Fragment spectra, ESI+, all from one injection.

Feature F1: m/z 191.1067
Masse 87.0443 Int. 16 <C4H7O2+>
Masse 93.0700 Int. 26 <C7H9+ loss of C5H6O2>
Masse 95.0493 Int. 23 <C6H7O+ loss of C6H8O>
Masse 97.0649 Int. 26 <C6H9O+ loss of C6H6O>
Masse 99.0441 Int. 15 <C5H7O2+ loss of C7H8>
Masse 109.0649 Int. 18 <C7H9O+ loss of C5H6O>
Masse 111.0805 Int. 20 <C7H11O+ loss of C5H4O>
Masse 113.0420 Int. 15
Masse 119.0857 Int. 24 <C9H11+ loss of C3H4O2>
Masse 123.0804 Int. 25
Masse 129.0370 Int. 31
Masse 145.1012 Int. 25
Masse 147.0806 Int. 184 <C10H11O+ loss of C2H4O>
Masse 172.9560 Int. 17
Masse 173.0632 Int. 54
Masse 173.0962 Int. 196 <C12H13O+ loss of H2O>
Masse 176.0831 Int. 26 <C11H12O2+•>
Masse 191.1065 Int. 1000 <C12H15O2+ precursor>
Annotation: The ion is C12H15O2+. (p = 1.00). tR 1.1 min.

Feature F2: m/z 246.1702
Masse 85.0286 Int. 50 <C4H5O2+>
Masse 98.0965 Int. 61 <C6H12N+>
Masse 99.0441 Int. 30 <C5H7O2+>
Masse 114.0916 Int. 29 <C6H12NO+>
Masse 116.1072 Int. 133 <C6H14NO+>
Masse 123.0805 Int. 32
Masse 125.0599 Int. 28 <C7H9O2+>
Masse 142.0863 Int. 32 <C7H12NO2+>
Masse 151.0758 Int. 25 <C9H11O2+ loss of C3H13NO2>
Masse 152.1069 Int. 41 <C9H14NO+ loss of C3H10O3>
Masse 169.0858 Int. 33 <C9H13O3+ loss of C3H11NO>
Masse 170.1181 Int. 30 <C9H16NO2+ loss of C3H8O2>
Masse 183.1015 Int. 52 <C10H15O3+ loss of C2H9NO>
Masse 193.0864 Int. 30
Masse 211.0965 Int. 46
Masse 211.1327 Int. 27 <C12H19O3+ loss of H2O + NH3>
Masse 228.1594 Int. 191 <C12H22NO3+ loss of H2O>
Masse 246.1701 Int. 1000 <C12H24NO4+ precursor>
Annotation: The ion is C12H24NO4+. (p = 0.99). tR 1.1 min.

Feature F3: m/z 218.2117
Masse 85.0285 Int. 204
Masse 88.0758 Int. 43 <C4H10NO+>
Masse 95.0855 Int. 32 <C7H11+>
Masse 98.0965 Int. 60 <C6H12N+>
Masse 99.0441 Int. 57
Masse 114.0915 Int. 69 <C6H12NO+>
Masse 126.0550 Int. 27
Masse 137.0959 Int. 32
Masse 138.0549 Int. 38
Masse 144.1384 Int. 63 <C8H18NO+ loss of C4H10O>
Masse 156.1385 Int. 343 <C9H18NO+ loss of C3H10O>
Masse 156.1744 Int. 26 <C10H22N+ loss of C2H6O2>
Masse 159.0652 Int. 29
Masse 162.1489 Int. 148 <C8H20NO2+ loss of C4H8>
Masse 165.0911 Int. 102
Masse 183.0659 Int. 27
Masse 183.1017 Int. 155
Masse 218.2115 Int. 1000 <C12H28NO2+ precursor>
Annotation: The ion is C12H28NO2+. (p = 0.96). tR 1.1 min.
Candidates for C12H28NO2 [M]+, with the chance of each: dibutyl-bis(2-hydroxyethyl)azanium, CCCC[N+](CCO)(CCO)CCCC: 30%; other: 70%

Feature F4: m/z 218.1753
Masse 81.0701 Int. 85 <C6H9+>
Masse 88.0758 Int. 57 <C4H10NO+>
Masse 96.0806 Int. 56 <C6H10N+>
Masse 98.0965 Int. 205 <C6H12N+>
Masse 99.0441 Int. 67 <C5H7O2+>
Masse 114.0914 Int. 229 <C6H12NO+>
Masse 123.0805 Int. 40
Masse 137.0963 Int. 69 <C9H13O+ loss of C2H11NO2>
Masse 138.0550 Int. 48
Masse 138.1279 Int. 92 <C9H16N+ loss of C2H8O3>
Masse 144.1384 Int. 72 <C8H18NO+ loss of C3H6O2>
Masse 156.1385 Int. 1000 <C9H18NO+ loss of C2H6O2>
Masse 162.1489 Int. 185 <C8H20NO2+ loss of C3H4O>
Masse 165.0911 Int. 212
Masse 183.0664 Int. 42
Masse 183.1018 Int. 245
Masse 200.1646 Int. 86 <C11H22NO2+ loss of H2O>
Masse 218.1757 Int. 939 <C11H24NO3+ precursor>
Annotation: The ion is C11H24NO3+. (p = 1.00). tR 1.2 min.

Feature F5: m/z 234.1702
Masse 81.0709 Int. 28
Masse 95.0494 Int. 26
Masse 96.0808 Int. 41 <C6H10N+>
Masse 98.0965 Int. 216 <C6H12N+>
Masse 101.0598 Int. 106 <C5H9O2+>
Masse 114.0915 Int. 92 <C6H12NO+>
Masse 116.1071 Int. 93 <C6H14NO+>
Masse 138.1277 Int. 29
Masse 153.0912 Int. 41 <C9H13O2+ loss of C2H11NO2>
Masse 154.1227 Int. 64 <C9H16NO+ loss of C2H8O3>
Masse 156.1385 Int. 346 <C9H18NO+ loss of C2H6O3>
Masse 172.1334 Int. 521 <C9H18NO2+ loss of C2H6O2>
Masse 174.1490 Int. 1000 <C9H20NO2+ loss of C2H4O2>
Masse 199.0965 Int. 31
Masse 216.1597 Int. 92 <C11H22NO3+ loss of H2O>
Masse 216.1934 Int. 26
Masse 234.1687 Int. 113 <C11H24NO4+ precursor>
Annotation: The ion is C11H24NO4+. Likely class: Carboxylic acids and derivatives. (p = 1.00). tR 1.1 min.

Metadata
Source given for the study: environmental samples
MS platform: Q Exactive
Preparation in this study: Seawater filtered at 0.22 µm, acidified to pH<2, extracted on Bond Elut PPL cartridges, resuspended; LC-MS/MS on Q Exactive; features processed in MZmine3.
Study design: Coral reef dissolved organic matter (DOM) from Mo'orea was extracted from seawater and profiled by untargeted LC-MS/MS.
Method: Q Exactive LC-MS/MS, PPL extract
Setting: coral reef, Mo'orea
Material: seawater DOM (PPL extract)
Title: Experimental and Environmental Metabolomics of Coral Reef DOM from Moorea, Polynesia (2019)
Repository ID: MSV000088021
